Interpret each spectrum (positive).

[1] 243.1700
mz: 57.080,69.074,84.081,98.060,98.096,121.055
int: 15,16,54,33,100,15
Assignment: Composition C12H23N2O3+; not identified further. It comes off at 18.0 min. CE 50.

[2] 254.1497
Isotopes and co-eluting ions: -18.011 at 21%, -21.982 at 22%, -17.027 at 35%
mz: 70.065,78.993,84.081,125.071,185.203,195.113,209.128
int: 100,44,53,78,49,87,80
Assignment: Composition C12H20N3O3+; not identified further. Likely class: Carboxylic acids and derivatives. It comes off at 18.0 min. CE 50.

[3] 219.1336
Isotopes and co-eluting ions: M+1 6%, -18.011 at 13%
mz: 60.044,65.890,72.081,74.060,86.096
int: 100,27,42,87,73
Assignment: Ion C9H19N2O4+, likely [M+H]+ of C9H18N2O4; structure open. Likely class: Carboxylic acids and derivatives. It comes off at 18.0 min. CE 50.
Possible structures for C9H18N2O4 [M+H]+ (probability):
6% Leu-Ser, CC(C)CC(N)C(=O)NC(CO)C(=O)O
6% Serylleucine, CC(C)CC(NC(=O)C(N)CO)C(=O)O
88% other

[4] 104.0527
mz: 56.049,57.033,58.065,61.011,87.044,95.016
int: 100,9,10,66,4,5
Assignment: Composition C4H10NS+; not identified further. May be an in-source fragment. It comes off at 18.0 min. CE 50.

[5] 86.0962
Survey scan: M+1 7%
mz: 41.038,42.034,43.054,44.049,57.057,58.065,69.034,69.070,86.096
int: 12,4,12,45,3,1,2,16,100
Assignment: Composition C5H12N+; not identified further. It comes off at 18.0 min. CE 50.

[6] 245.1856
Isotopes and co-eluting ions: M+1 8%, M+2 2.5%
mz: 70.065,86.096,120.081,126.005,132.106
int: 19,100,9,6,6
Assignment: Ion C12H25N2O3+, likely [M+H]+ of C12H24N2O3; structure open. Likely class: Carboxylic acids and derivatives. It comes off at 18.0 min. CE 50.

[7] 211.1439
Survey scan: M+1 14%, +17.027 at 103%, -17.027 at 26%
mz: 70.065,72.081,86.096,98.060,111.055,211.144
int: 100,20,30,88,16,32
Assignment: Composition C11H19N2O2+; not identified further. Likely class: Carboxylic acids and derivatives. It comes off at 18.1 min. CE 50.

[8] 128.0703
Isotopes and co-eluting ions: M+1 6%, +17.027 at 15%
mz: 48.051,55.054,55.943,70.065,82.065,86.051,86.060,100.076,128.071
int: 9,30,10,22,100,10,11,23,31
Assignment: Composition C6H10NO2+; not identified further. It comes off at 18.1 min. CE 50.

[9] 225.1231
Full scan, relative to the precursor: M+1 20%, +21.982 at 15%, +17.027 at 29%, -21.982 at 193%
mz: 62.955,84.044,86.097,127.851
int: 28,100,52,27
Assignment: Composition C11H17N2O3+; not identified further. It comes off at 18.1 min. CE 50.
Possible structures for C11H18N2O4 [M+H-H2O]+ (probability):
15% Pyroglutamylleucine, CC(C)CC(NC(=O)C1CCC(=O)N1)C(=O)O
85% other

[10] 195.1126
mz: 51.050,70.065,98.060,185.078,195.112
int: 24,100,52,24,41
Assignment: Composition C10H15N2O2+; not identified further. It comes off at 18.1 min. CE 50.

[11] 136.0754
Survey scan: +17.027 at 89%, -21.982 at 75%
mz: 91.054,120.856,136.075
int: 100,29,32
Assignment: Composition C8H10NO+; not identified further. May be an in-source fragment. It comes off at 18.1 min. CE 50.

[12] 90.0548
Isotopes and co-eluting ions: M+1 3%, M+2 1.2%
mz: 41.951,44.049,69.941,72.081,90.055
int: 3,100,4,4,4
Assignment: Composition C3H8NO2+; not identified further. It comes off at 18.1 min. CE 50.
Possible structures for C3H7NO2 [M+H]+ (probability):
5% Alanine, CC(N)C(=O)O
4% Sarcosine, CNCC(=O)O
3% beta-Alanine, NCCC(=O)O
88% other

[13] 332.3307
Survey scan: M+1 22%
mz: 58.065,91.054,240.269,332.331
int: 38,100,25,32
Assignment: Composition C23H42N+; not identified further. Likely class: Benzene and substituted derivatives. It comes off at 18.1 min. CE 50.

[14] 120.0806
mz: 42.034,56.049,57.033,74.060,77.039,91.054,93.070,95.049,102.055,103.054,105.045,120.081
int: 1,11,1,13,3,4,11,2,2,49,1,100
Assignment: Composition C8H10N+; not identified further. May be an in-source fragment. It comes off at 18.1 min. CE 50.

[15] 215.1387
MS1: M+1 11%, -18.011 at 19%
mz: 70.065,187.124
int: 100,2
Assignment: Ion C10H19N2O3+, likely [M+H]+ of C10H18N2O3; structure open. It comes off at 18.1 min. CE 50.
Possible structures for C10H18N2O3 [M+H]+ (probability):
41% H-Pro-Val-OH, CC(C)C(NC(=O)C1CCCN1)C(=O)O
59% other

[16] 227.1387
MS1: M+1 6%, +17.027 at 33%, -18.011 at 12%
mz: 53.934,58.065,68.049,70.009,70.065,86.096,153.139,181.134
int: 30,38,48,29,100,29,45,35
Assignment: Ion C11H19N2O3+, likely [M+H]+ of C11H18N2O3; structure open. Likely class: Carboxylic acids and derivatives. It comes off at 18.1 min. CE 50.
Possible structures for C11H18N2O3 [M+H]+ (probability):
12% cyclo(L-Leu-L-4-Hyp), CC(C)CC1NC(=O)C2CC(O)CN2C1=O
10% CC(C)CC1NC(=O)C2C(O)CCN2C1=O
7% CCC(C)C1NC(=O)C2C(O)CCN2C1=O
4% CCC(C)C1NC(=O)C2CCC(O)N2C1=O
4% Staphyloamide A, CCC(C)C1NC(=O)C2(O)CCCN2C1=O
63% other

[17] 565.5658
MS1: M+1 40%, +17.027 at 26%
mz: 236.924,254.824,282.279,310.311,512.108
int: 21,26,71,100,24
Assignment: Composition C36H73N2O2+; not identified further. It comes off at 18.1 min. CE 50.
Possible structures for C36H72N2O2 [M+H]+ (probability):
37% N-[2-(hexadecanoylamino)ethyl]octadecanamide, CCCCCCCCCCCCCCCCCC(=O)NCCNC(=O)CCCCCCCCCCCCCCC
4% N-[4-(hexadecanoylamino)butyl]hexadecanamide, CCCCCCCCCCCCCCCC(=O)NCCCCNC(=O)CCCCCCCCCCCCCCC
59% other

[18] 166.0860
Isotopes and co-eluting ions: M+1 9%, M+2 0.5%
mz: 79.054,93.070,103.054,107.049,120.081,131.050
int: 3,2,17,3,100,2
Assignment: C9H11NO2, seen as [M+H]+. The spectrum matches Phenylalanine, C(=O)(O)C(N)Cc1ccccc1 (MSI level 2). It comes off at 18.1 min. CE 50.

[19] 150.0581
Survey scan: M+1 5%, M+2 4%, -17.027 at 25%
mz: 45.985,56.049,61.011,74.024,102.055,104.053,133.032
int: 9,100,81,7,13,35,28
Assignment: Neutral formula C5H11NO2S ([M+H]+); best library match Methionine, SMILES C(CC(N)C(=O)O)SC. Regioisomers cannot be ruled out by MS2. Compound class: Organic acids and derivatives > Carboxylic acids and derivatives. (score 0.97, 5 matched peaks). It comes off at 18.1 min. CE 50.

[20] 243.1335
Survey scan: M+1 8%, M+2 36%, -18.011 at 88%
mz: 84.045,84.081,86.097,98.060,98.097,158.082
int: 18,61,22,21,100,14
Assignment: Composition C11H19N2O4+; not identified further. It comes off at 18.1 min. CE 50.

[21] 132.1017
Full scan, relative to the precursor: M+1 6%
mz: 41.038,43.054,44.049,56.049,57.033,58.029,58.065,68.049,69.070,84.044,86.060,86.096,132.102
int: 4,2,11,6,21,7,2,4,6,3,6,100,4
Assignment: [M+H]+ of C6H13NO2. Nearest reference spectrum Leucine, CC(C)CC(N)C(=O)O; the fit is partial, so an isomer is as likely. Alternative with the same formula: Norleucine (CCCCC(N)C(=O)O). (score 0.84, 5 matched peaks). It comes off at 18.1 min. CE 50.

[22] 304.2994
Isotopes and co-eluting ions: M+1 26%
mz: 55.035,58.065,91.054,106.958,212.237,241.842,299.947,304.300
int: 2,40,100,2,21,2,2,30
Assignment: Composition C21H38N+; not identified further. Likely class: Benzene and substituted derivatives. It comes off at 18.1 min. CE 50.

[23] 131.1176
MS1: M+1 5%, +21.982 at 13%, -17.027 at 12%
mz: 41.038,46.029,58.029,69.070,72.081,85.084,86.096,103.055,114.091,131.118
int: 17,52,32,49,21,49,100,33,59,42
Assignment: Ion C6H15N2O+, likely [M+H]+ of C6H14N2O; structure open. Likely class: Carboxylic acids and derivatives. It comes off at 18.1 min. CE 50.
Possible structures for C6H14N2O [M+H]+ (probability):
45% N-(5-aminopentyl)formamide, NCCCCCNC=O
55% other

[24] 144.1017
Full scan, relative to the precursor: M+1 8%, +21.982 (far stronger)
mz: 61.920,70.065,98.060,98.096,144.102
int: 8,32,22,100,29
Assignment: Composition C7H14NO2+; not identified further. Likely class: Carboxylic acids and derivatives. It comes off at 18.1 min. CE 50.

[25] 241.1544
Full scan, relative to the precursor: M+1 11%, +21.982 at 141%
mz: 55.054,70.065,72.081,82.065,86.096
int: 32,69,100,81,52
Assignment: Ion C12H21N2O3+, likely [M+H]+ of C12H20N2O3; structure open. Likely class: Carboxylic acids and derivatives. It comes off at 18.1 min. CE 50.

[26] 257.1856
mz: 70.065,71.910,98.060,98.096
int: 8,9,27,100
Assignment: Composition C13H25N2O3+; not identified further. It comes off at 18.1 min. CE 50.

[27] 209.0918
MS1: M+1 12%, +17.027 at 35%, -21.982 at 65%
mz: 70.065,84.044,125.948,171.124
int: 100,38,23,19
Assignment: Composition C10H13N2O3+; not identified further. It comes off at 18.1 min. CE 50.

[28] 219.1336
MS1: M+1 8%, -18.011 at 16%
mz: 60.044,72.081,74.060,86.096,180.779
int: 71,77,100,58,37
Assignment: Ion C9H19N2O4+, likely [M+H]+ of C9H18N2O4; structure open. It comes off at 18.1 min. CE 50.

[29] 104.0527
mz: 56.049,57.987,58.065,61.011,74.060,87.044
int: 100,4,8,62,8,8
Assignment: Composition C4H10NS+; not identified further. May be an in-source fragment. It comes off at 18.1 min. CE 50.

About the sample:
Sample origin: Escherichia coli
Mass spectrometer: Thermo Orbitrap Exploris 240
Time: 4 h
Strain: clinical isolate
Dose: 4x MIC
Material: culture supernatant
Project: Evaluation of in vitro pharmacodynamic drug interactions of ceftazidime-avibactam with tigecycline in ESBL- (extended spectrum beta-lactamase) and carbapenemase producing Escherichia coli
